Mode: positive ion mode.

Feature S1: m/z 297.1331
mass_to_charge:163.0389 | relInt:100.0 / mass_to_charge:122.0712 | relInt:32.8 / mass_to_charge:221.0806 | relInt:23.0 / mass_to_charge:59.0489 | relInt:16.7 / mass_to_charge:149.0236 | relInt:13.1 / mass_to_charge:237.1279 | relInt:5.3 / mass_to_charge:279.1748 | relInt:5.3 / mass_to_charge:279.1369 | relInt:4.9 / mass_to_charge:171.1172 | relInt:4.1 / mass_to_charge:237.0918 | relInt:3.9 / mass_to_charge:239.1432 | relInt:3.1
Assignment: Likely formula C15H20O6 ([M+H]+, ion C15H21O6+). Class: Benzene and substituted derivatives. (p = 0.92). Retention 12.3 min.

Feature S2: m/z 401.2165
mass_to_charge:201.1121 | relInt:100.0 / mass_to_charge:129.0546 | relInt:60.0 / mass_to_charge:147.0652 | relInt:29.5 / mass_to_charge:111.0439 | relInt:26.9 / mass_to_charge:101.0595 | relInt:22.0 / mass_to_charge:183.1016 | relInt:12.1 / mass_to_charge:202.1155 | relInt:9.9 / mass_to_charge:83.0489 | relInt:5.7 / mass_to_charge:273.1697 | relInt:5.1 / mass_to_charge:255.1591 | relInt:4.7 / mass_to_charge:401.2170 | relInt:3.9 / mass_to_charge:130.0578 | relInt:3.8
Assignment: Ion formula C20H33O8+; adduct and structure open. (p = 1.00). Retention 12.6 min.

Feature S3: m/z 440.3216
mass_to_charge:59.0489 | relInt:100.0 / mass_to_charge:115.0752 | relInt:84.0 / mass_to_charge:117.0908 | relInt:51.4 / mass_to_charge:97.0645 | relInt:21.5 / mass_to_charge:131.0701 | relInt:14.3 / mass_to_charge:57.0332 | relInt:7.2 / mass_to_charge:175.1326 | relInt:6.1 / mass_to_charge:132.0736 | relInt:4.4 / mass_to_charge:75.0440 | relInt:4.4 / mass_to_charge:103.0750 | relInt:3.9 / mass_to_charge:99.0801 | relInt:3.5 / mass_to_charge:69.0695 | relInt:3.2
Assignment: Likely formula C21H42O8 ([M+NH4]+, ion C21H46NO8+). Class: Organooxygen compounds. (p = 0.99). Retention 11.8 min.
Possible structures for C21H42O8 [M+NH4]+ (probability): CC(O)COC(C)COC(C)COC(C)COC(C)COC(C)COCC1CO1 (in silico) (10%); CC(=O)COC(C)COC(C)COC(C)COC(C)COC(C)COC(C)CO (in silico) (3%); other (87%)

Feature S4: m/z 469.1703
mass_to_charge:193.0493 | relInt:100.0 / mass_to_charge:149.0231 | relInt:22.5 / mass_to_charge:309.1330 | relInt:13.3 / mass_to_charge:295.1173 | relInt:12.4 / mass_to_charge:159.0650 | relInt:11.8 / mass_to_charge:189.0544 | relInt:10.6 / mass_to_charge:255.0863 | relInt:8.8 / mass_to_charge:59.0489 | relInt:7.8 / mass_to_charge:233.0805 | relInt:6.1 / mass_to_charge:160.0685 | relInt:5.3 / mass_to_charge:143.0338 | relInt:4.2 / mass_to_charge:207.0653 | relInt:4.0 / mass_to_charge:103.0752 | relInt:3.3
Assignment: Ion formula C22H29O11+; adduct and structure open. (p = 0.92). Retention 11.7 min.

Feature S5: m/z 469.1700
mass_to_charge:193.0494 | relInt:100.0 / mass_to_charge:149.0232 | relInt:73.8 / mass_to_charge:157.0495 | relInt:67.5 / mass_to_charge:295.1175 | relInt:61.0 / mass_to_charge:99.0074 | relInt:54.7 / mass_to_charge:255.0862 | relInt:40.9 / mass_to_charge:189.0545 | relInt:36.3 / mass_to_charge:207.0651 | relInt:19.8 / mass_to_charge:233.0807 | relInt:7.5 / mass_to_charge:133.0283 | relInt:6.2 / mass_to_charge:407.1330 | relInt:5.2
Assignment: Ion formula C22H29O11+; adduct and structure open. (p = 0.92). Retention 12.4 min.

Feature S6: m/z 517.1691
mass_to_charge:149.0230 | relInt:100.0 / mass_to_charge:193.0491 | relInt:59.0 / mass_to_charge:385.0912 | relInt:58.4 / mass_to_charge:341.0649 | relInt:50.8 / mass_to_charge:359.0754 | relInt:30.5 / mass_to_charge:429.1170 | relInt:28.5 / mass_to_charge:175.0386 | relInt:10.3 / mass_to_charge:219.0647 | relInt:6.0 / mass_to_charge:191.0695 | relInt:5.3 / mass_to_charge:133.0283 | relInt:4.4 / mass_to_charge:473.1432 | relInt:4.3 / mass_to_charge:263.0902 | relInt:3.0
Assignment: Likely formula C26H28O11 ([M+H]+, ion C26H29O11+). Class: Carboxylic acids and derivatives. (p = 0.90). Retention 11.9 min.
Possible structures for C26H28O11 [M+H]+ (probability): O=C1OCCOCCOCCOC(=O)c2ccc(cc2)C(=O)OCCOCCOC(=O)c2ccc1cc2 (in silico) (9%); O=C1OCCOCCOCCOCCOC(=O)c2ccc(cc2)C(=O)OCCOC(=O)c2ccc1cc2 (in silico) (3%); other (88%)

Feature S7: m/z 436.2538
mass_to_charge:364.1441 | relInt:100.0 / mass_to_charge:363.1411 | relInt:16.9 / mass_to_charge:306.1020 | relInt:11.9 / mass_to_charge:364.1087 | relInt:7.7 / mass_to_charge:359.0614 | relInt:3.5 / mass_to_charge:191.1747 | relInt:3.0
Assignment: No annotation. Retention 12.6 min.

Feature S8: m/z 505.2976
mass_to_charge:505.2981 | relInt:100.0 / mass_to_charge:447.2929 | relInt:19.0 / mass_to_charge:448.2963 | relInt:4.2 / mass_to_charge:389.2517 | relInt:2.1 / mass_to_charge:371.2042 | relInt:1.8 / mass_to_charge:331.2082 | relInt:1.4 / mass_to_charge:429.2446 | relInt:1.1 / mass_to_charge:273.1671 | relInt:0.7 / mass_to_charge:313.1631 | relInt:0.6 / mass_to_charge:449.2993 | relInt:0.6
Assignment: Likely formula C23H46O10 ([M+Na]+, ion C23H46NaO10+). (p = 0.97). Retention 12.1 min.
Possible structures for C23H46O10 [M+Na]+ (probability): CC(O)COC(C)COC(C)COC(C)COC(C)COC(C)COC(C)COCC(=O)O (in silico) (12%); CC(CO)OCC(C)OCC(C)OCC(C)OCC(C)OCC(C)OCC(C)OCC(=O)O (in silico) (7%); other (81%)

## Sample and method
Source given for the study: environmental samples
Instrument: Q Exactive
Preparation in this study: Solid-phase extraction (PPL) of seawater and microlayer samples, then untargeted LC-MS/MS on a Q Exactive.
Sample metadata: extract: solid-phase extraction (PPL); material: filter; setting: seaspray mesocosm
Project: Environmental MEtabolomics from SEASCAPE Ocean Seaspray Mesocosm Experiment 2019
Keywords: Environmental Metabolomics, Seaspray Aerosol, DOM, Dissolved Organic Matter, Exometabolome
